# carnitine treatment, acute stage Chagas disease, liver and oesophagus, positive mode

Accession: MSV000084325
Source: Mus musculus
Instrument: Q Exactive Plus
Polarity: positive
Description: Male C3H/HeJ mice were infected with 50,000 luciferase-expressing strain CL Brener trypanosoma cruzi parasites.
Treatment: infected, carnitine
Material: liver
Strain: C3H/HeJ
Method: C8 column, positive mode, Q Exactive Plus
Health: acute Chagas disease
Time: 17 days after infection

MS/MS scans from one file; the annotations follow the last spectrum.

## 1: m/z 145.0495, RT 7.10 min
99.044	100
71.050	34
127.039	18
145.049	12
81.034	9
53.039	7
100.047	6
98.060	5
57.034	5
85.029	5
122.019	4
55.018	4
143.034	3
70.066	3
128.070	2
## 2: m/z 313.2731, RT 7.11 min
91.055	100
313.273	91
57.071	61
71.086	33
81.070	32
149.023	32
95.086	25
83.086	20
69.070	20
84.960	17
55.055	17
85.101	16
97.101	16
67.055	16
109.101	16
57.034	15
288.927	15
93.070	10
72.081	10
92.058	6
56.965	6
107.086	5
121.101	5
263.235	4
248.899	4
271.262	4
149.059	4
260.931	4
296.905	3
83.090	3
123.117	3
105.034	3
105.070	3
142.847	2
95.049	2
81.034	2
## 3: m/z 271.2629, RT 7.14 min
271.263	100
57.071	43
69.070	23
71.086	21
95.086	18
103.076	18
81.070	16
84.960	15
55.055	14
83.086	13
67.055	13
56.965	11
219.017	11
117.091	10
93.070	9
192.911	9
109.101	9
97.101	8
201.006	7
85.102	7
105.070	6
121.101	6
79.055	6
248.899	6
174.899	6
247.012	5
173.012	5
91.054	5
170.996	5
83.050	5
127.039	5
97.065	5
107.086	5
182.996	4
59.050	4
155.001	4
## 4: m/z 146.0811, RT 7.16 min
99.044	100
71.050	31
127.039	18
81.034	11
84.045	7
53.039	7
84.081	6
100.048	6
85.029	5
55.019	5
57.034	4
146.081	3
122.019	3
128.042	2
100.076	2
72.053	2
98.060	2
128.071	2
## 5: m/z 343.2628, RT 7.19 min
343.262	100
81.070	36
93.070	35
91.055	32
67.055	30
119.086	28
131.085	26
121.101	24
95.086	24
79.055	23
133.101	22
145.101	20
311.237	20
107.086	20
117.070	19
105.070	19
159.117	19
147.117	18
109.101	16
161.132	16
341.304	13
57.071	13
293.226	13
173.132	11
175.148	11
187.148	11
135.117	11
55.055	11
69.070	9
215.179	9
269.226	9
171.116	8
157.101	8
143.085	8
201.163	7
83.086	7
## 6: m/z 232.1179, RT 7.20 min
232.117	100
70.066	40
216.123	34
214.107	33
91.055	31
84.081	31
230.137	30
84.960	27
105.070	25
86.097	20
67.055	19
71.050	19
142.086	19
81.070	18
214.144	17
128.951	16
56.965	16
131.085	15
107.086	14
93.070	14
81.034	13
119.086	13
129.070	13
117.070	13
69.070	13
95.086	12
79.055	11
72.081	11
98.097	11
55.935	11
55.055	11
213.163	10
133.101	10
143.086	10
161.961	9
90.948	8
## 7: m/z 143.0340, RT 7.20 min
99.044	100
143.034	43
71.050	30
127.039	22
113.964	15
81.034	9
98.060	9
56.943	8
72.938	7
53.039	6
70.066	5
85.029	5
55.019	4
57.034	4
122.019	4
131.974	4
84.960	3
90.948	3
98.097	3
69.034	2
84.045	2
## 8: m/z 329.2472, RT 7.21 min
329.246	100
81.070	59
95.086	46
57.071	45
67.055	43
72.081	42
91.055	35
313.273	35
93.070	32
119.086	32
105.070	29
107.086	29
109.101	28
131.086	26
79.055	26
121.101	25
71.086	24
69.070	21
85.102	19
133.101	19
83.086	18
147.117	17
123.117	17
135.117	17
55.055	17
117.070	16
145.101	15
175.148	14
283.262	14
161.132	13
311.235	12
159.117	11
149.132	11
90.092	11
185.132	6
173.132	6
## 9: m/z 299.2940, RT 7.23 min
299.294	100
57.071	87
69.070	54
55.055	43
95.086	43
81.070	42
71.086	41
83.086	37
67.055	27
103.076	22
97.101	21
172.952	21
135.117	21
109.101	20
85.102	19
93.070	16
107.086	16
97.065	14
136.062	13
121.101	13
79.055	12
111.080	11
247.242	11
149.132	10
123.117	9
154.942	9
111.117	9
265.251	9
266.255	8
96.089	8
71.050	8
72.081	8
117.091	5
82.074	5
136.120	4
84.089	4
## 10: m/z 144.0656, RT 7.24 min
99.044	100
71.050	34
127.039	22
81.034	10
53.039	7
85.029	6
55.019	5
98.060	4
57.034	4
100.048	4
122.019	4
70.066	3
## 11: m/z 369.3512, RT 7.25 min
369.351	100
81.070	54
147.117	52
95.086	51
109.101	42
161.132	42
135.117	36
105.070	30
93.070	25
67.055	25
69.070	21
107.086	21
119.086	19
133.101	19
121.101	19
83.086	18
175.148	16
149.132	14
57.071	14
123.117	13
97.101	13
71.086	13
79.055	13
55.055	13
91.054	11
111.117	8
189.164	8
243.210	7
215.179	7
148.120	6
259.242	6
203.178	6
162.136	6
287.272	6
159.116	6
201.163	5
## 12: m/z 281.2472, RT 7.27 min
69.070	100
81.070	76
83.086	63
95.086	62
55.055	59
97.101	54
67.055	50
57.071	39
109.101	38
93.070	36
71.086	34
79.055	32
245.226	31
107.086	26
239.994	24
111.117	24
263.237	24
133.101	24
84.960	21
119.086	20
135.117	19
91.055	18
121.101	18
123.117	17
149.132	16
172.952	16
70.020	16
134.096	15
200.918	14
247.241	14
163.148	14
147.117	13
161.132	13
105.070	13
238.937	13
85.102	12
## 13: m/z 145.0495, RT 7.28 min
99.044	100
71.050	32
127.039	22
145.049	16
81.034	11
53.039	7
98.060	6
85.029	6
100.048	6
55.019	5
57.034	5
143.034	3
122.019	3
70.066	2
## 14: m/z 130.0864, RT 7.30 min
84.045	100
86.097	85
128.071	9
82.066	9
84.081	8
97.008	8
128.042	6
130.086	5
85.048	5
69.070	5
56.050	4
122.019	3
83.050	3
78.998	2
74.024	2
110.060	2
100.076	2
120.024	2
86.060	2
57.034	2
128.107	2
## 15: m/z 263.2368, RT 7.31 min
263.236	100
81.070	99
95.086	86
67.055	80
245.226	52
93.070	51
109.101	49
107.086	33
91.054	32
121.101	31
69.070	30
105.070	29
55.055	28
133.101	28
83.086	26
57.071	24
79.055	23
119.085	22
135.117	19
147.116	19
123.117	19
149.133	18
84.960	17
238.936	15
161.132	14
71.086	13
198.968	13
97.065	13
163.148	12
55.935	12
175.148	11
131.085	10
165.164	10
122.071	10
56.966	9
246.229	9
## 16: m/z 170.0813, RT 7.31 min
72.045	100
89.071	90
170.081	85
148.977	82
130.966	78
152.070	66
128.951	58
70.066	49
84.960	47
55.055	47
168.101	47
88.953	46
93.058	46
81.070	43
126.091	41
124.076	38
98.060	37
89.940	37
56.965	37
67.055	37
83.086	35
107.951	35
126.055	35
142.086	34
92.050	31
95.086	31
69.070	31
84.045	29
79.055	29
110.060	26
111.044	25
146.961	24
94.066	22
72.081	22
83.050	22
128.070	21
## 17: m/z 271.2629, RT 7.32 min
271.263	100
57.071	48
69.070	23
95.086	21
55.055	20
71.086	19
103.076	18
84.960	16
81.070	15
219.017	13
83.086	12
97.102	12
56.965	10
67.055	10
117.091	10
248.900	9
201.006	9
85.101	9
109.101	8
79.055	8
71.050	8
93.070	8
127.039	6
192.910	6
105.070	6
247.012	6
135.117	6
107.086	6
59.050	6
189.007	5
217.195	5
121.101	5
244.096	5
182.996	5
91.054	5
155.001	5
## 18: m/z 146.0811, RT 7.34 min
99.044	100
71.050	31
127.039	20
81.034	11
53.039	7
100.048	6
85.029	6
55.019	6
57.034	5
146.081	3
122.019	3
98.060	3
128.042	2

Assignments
1 (145.0495): Ion formula C6H9O4+; adduct and structure open.
Annotated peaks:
m/z 53.039 C4H5+ loss of C2H4O4
m/z 57.034 C3H5O+ loss of C3H4O3
m/z 71.050 C4H7O+ loss of C2H2O3
m/z 81.034 C5H5O+ loss of CH2O2 + H2O
m/z 85.029 C4H5O2+ loss of C2H4O2
m/z 99.044 C5H7O2+ loss of CH2O2
m/z 127.039 C6H7O3+ loss of H2O
m/z 145.049 C6H9O4+ precursor
2 (313.2731): Ion formula C19H37O3+; adduct and structure open.
Annotated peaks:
m/z 55.055 C4H7+
m/z 57.034 C3H5O+
m/z 57.071 C4H9+
m/z 67.055 C5H7+
m/z 69.070 C5H9+
m/z 71.086 C5H11+
m/z 81.070 C6H9+
m/z 83.086 C6H11+
m/z 85.101 C6H13+
m/z 91.055 C7H7+
m/z 93.070 C7H9+
m/z 95.086 C7H11+
m/z 97.101 C7H13+
m/z 107.086 C8H11+
m/z 109.101 C8H13+
m/z 121.101 C9H13+
m/z 313.273 C19H37O3+ precursor
3 (271.2629): Likely formula C17H34O2 ([M+H]+, ion C17H35O2+).
Structure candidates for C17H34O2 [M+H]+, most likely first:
Methyl hexadecanoate, CCCCCCCCCCCCCCCC(=O)OC: 17%
FA 17:0, CCCCCCCCCCCCCCCCC(=O)O: 3%
none of these: 80%
Annotated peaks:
m/z 55.055 C4H7+
m/z 57.071 C4H9+
m/z 59.050 C3H7O+
m/z 67.055 C5H7+
m/z 69.070 C5H9+
m/z 71.086 C5H11+
m/z 79.055 C6H7+
m/z 81.070 C6H9+
m/z 83.050 C5H7O+
m/z 83.086 C6H11+
m/z 85.102 C6H13+
m/z 93.070 C7H9+
m/z 95.086 C7H11+
m/z 97.065 C6H9O+
m/z 97.101 C7H13+
m/z 103.076 C5H11O2+
m/z 107.086 C8H11+
m/z 109.101 C8H13+
m/z 117.091 C6H13O2+
m/z 121.101 C9H13+
m/z 271.263 C17H35O2+ precursor
4 (146.0811): Ion formula C6H12NO3+; adduct and structure open.
Annotated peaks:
m/z 53.039 C4H5+ loss of C2H7NO3
m/z 55.019 C3H3O+ loss of C3H9NO2
m/z 71.050 C4H7O+ loss of C2H5NO2
m/z 81.034 C5H5O+ loss of CH7NO2
m/z 84.045 C4H6NO+ loss of C2H6O2
m/z 84.081 C5H10N+ loss of CH2O3
m/z 85.029 C4H5O2+ loss of C2H7NO
m/z 99.044 C5H7O2+ loss of CH5NO
m/z 146.081 C6H12NO3+ precursor
5 (343.2628): Ion formula C23H35O2+; adduct and structure open. Likely class: Fatty Acyls.
Annotated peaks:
m/z 55.055 C4H7+
m/z 57.071 C4H9+
m/z 67.055 C5H7+
m/z 69.070 C5H9+
m/z 79.055 C6H7+
m/z 81.070 C6H9+
m/z 83.086 C6H11+
m/z 91.055 C7H7+
m/z 93.070 C7H9+
m/z 95.086 C7H11+
m/z 105.070 C8H9+
m/z 107.086 C8H11+
m/z 109.101 C8H13+
m/z 117.070 C9H9+
m/z 119.086 C9H11+
m/z 121.101 C9H13+
m/z 131.085 C10H11+
m/z 133.101 C10H13+
m/z 135.117 C10H15+
m/z 143.085 C11H11+
m/z 145.101 C11H13+
m/z 147.117 C11H15+
m/z 157.101 C12H13+
m/z 159.117 C12H15+
m/z 161.132 C12H17+
m/z 171.116 C13H15+
m/z 173.132 C13H17+
m/z 175.148 C13H19+
m/z 187.148 C14H19+
m/z 201.163 C15H21+
m/z 215.179 C16H23+
m/z 269.226 C20H29+ loss of C3H6O2
m/z 293.226 C22H29+ loss of CH6O2
m/z 311.237 C22H31O+ loss of CH4O
m/z 343.262 C23H35O2+ precursor
6 (232.1179): Tentative composition C10H18NO5+. This ion alone may not settle the call.
Annotated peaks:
m/z 55.055 C4H7+
m/z 67.055 C5H7+
m/z 69.070 C5H9+
m/z 70.066 C4H8N+
m/z 71.050 C4H7O+
m/z 72.081 C4H10N+
m/z 79.055 C6H7+
m/z 81.034 C5H5O+
m/z 81.070 C6H9+
m/z 84.081 C5H10N+
m/z 86.097 C5H12N+
m/z 91.055 C7H7+
m/z 93.070 C7H9+
m/z 95.086 C7H11+
m/z 98.097 C6H12N+
m/z 105.070 C8H9+
m/z 107.086 C8H11+
m/z 117.070 C9H9+
m/z 119.086 C9H11+
m/z 142.086 C7H12NO2+ loss of C3H6O3
m/z 214.107 C10H16NO4+ loss of H2O
m/z 232.117 C10H18NO5+ precursor
7 (143.0340): Ion formula C6H7O4+; adduct and structure open.
Annotated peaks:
m/z 53.039 C4H5+ loss of C2H2O4
m/z 55.019 C3H3O+ loss of C3H4O3
m/z 71.050 C4H7O+ loss of C2O3
m/z 81.034 C5H5O+ loss of CH2O3
m/z 85.029 C4H5O2+ loss of C2H2O2
m/z 99.044 C5H7O2+ loss of CO2
m/z 143.034 C6H7O4+ precursor
8 (329.2472): Ion formula C22H33O2+; adduct and structure open.
Annotated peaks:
m/z 55.055 C4H7+
m/z 57.071 C4H9+
m/z 67.055 C5H7+
m/z 69.070 C5H9+
m/z 71.086 C5H11+
m/z 79.055 C6H7+
m/z 81.070 C6H9+
m/z 83.086 C6H11+
m/z 85.102 C6H13+
m/z 91.055 C7H7+
m/z 93.070 C7H9+
m/z 95.086 C7H11+
m/z 105.070 C8H9+
m/z 107.086 C8H11+
m/z 109.101 C8H13+
m/z 117.070 C9H9+
m/z 119.086 C9H11+
m/z 121.101 C9H13+
m/z 123.117 C9H15+
m/z 131.086 C10H11+
m/z 133.101 C10H13+
m/z 135.117 C10H15+
m/z 145.101 C11H13+
m/z 147.117 C11H15+
m/z 149.132 C11H17+
m/z 159.117 C12H15+
m/z 161.132 C12H17+
m/z 173.132 C13H17+
m/z 175.148 C13H19+
m/z 329.246 C22H33O2+ precursor
9 (299.2940): Likely formula C19H38O2 ([M+H]+, ion C19H39O2+). Likely class: Fatty Acyls.
Annotated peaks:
m/z 55.055 C4H7+
m/z 57.071 C4H9+
m/z 67.055 C5H7+
m/z 69.070 C5H9+
m/z 71.050 C4H7O+
m/z 71.086 C5H11+
m/z 79.055 C6H7+
m/z 81.070 C6H9+
m/z 83.086 C6H11+
m/z 85.102 C6H13+
m/z 93.070 C7H9+
m/z 95.086 C7H11+
m/z 97.065 C6H9O+
m/z 97.101 C7H13+
m/z 103.076 C5H11O2+
m/z 107.086 C8H11+
m/z 109.101 C8H13+
m/z 111.080 C7H11O+
m/z 111.117 C8H15+
m/z 117.091 C6H13O2+
m/z 121.101 C9H13+
m/z 123.117 C9H15+
m/z 135.117 C10H15+
m/z 149.132 C11H17+
m/z 247.242 C18H31+ loss of CH8O2
m/z 299.294 C19H39O2+ precursor
10 (144.0656): Ion formula C6H10NO3+; adduct and structure open.
Structure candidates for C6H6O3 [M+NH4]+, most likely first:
3-hydroxy-5-methylfuran-2-carbaldehyde, Cc1cc(O)c(C=O)o1: 8%
2-methyl-5-methylenefuran-3,4-dione, C=C1OC(C)C(=O)C1=O: 7%
none of these: 85%
Annotated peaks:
m/z 53.039 C4H5+ loss of C2H5NO3
m/z 55.019 C3H3O+ loss of C3H7NO2
m/z 57.034 C3H5O+ loss of C3H5NO2
m/z 71.050 C4H7O+ loss of C2H3NO2
m/z 81.034 C5H5O+ loss of CH5NO2
m/z 85.029 C4H5O2+ loss of C2H5NO
m/z 99.044 C5H7O2+ loss of CH3NO
m/z 127.039 C6H7O3+ loss of NH3
11 (369.3512): Ion formula C27H45+; adduct and structure open. Likely class: Steroids and steroid derivatives.
Annotated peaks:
m/z 55.055 C4H7+
m/z 57.071 C4H9+
m/z 67.055 C5H7+
m/z 69.070 C5H9+
m/z 71.086 C5H11+
m/z 79.055 C6H7+
m/z 81.070 C6H9+
m/z 83.086 C6H11+
m/z 91.054 C7H7+
m/z 93.070 C7H9+
m/z 95.086 C7H11+
m/z 97.101 C7H13+
m/z 105.070 C8H9+
m/z 107.086 C8H11+
m/z 109.101 C8H13+
m/z 111.117 C8H15+
m/z 119.086 C9H11+
m/z 121.101 C9H13+
m/z 123.117 C9H15+
m/z 133.101 C10H13+
m/z 135.117 C10H15+
m/z 147.117 C11H15+
m/z 149.132 C11H17+
m/z 159.116 C12H15+
m/z 161.132 C12H17+
m/z 175.148 C13H19+
m/z 189.164 C14H21+
m/z 201.163 C15H21+
m/z 215.179 C16H23+
m/z 259.242 C19H31+
m/z 369.351 C27H45+ precursor
12 (281.2472): Ion formula C18H33O2+; adduct and structure open. Likely class: Fatty Acyls.
Annotated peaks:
m/z 55.055 C4H7+
m/z 57.071 C4H9+
m/z 67.055 C5H7+
m/z 69.070 C5H9+
m/z 71.086 C5H11+
m/z 79.055 C6H7+
m/z 81.070 C6H9+
m/z 83.086 C6H11+
m/z 85.102 C6H13+
m/z 91.055 C7H7+
m/z 93.070 C7H9+
m/z 95.086 C7H11+
m/z 97.101 C7H13+
m/z 105.070 C8H9+
m/z 107.086 C8H11+
m/z 109.101 C8H13+
m/z 111.117 C8H15+
m/z 119.086 C9H11+
m/z 121.101 C9H13+
m/z 123.117 C9H15+
m/z 133.101 C10H13+
m/z 135.117 C10H15+
m/z 147.117 C11H15+
m/z 149.132 C11H17+
m/z 163.148 C12H19+
m/z 245.226 C18H29+ loss of 2 H2O
m/z 263.237 C18H31O+ loss of H2O
13 (145.0495): Ion formula C6H9O4+; adduct and structure open.
Annotated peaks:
m/z 53.039 C4H5+ loss of C2H4O4
m/z 55.019 C3H3O+ loss of C3H6O3
m/z 57.034 C3H5O+ loss of C3H4O3
m/z 71.050 C4H7O+ loss of C2H2O3
m/z 81.034 C5H5O+ loss of CH2O2 + H2O
m/z 85.029 C4H5O2+ loss of C2H4O2
m/z 99.044 C5H7O2+ loss of CH2O2
m/z 127.039 C6H7O3+ loss of H2O
m/z 145.049 C6H9O4+ precursor
14 (130.0864): Ion formula C6H12NO2+; adduct and structure open.
Annotated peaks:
m/z 56.050 C3H6N+ loss of C3H6O2
m/z 69.070 C5H9+ loss of CH3NO2
m/z 82.066 C5H8N+ loss of CH4O2
m/z 84.045 C4H6NO+ loss of C2H6O
m/z 84.081 C5H10N+ loss of CH2O2
m/z 86.097 C5H12N+ loss of CO2
m/z 130.086 C6H12NO2+ precursor
15 (263.2368): Ion formula C18H31O+; adduct and structure open. Likely class: Fatty Acyls.
Annotated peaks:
m/z 55.055 C4H7+
m/z 57.071 C4H9+
m/z 67.055 C5H7+
m/z 69.070 C5H9+
m/z 71.086 C5H11+
m/z 79.055 C6H7+
m/z 81.070 C6H9+
m/z 83.086 C6H11+
m/z 91.054 C7H7+
m/z 93.070 C7H9+
m/z 95.086 C7H11+
m/z 97.065 C6H9O+
m/z 105.070 C8H9+
m/z 107.086 C8H11+
m/z 109.101 C8H13+
m/z 119.085 C9H11+
m/z 121.101 C9H13+
m/z 123.117 C9H15+
m/z 131.085 C10H11+
m/z 133.101 C10H13+
m/z 135.117 C10H15+
m/z 147.116 C11H15+
m/z 149.133 C11H17+
m/z 161.132 C12H17+
m/z 163.148 C12H19+
m/z 165.164 C12H21+ loss of C6H10O
m/z 175.148 C13H19+ loss of C5H12O
m/z 245.226 C18H29+ loss of H2O
m/z 263.236 C18H31O+ precursor
16 (170.0813): Ion formula C8H12NO3+; adduct and structure open.
Annotated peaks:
m/z 55.055 C4H7+
m/z 67.055 C5H7+
m/z 69.070 C5H9+
m/z 70.066 C4H8N+
m/z 72.045 C3H6NO+ loss of C5H6O2
m/z 72.081 C4H10N+ loss of C4H2O3
m/z 79.055 C6H7+ loss of C2H5NO3
m/z 81.070 C6H9+ loss of C2H3NO3
m/z 83.050 C5H7O+ loss of C3H5NO2
m/z 83.086 C6H11+ loss of C2HNO3
m/z 84.045 C4H6NO+ loss of C4H6O2
m/z 92.050 C6H6N+ loss of C2H6O3
m/z 93.058 C6H7N+•
m/z 94.066 C6H8N+ loss of C2H4O3
m/z 95.086 C7H11+ loss of CHNO3
m/z 98.060 C5H8NO+ loss of C3H4O2
m/z 110.060 C6H8NO+ loss of C2H4O2
m/z 111.044 C6H7O2+ loss of C2H5NO
m/z 124.076 C7H10NO+ loss of CH2O2
m/z 126.055 C6H8NO2+ loss of C2H4O
m/z 126.091 C7H12NO+ loss of CO2
m/z 128.070 C6H10NO2+ loss of C2H2O
m/z 142.086 C7H12NO2+ loss of CO
m/z 152.070 C8H10NO2+ loss of H2O
m/z 170.081 C8H12NO3+ precursor
17 (271.2629): Likely formula C17H34O2 ([M+H]+, ion C17H35O2+). Likely class: Fatty Acyls.
Annotated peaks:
m/z 55.055 C4H7+
m/z 57.071 C4H9+
m/z 59.050 C3H7O+
m/z 67.055 C5H7+
m/z 69.070 C5H9+
m/z 71.050 C4H7O+
m/z 71.086 C5H11+
m/z 79.055 C6H7+
m/z 81.070 C6H9+
m/z 83.086 C6H11+
m/z 85.101 C6H13+
m/z 93.070 C7H9+
m/z 95.086 C7H11+
m/z 97.102 C7H13+
m/z 103.076 C5H11O2+
m/z 107.086 C8H11+
m/z 109.101 C8H13+
m/z 117.091 C6H13O2+
m/z 121.101 C9H13+
m/z 135.117 C10H15+
m/z 271.263 C17H35O2+ precursor
18 (146.0811): Ion formula C6H12NO3+; adduct and structure open.
Annotated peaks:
m/z 53.039 C4H5+ loss of C2H7NO3
m/z 55.019 C3H3O+ loss of C3H9NO2
m/z 57.034 C3H5O+ loss of C3H7NO2
m/z 71.050 C4H7O+ loss of C2H5NO2
m/z 81.034 C5H5O+ loss of CH7NO2
m/z 85.029 C4H5O2+ loss of C2H7NO
m/z 99.044 C5H7O2+ loss of CH5NO
m/z 146.081 C6H12NO3+ precursor
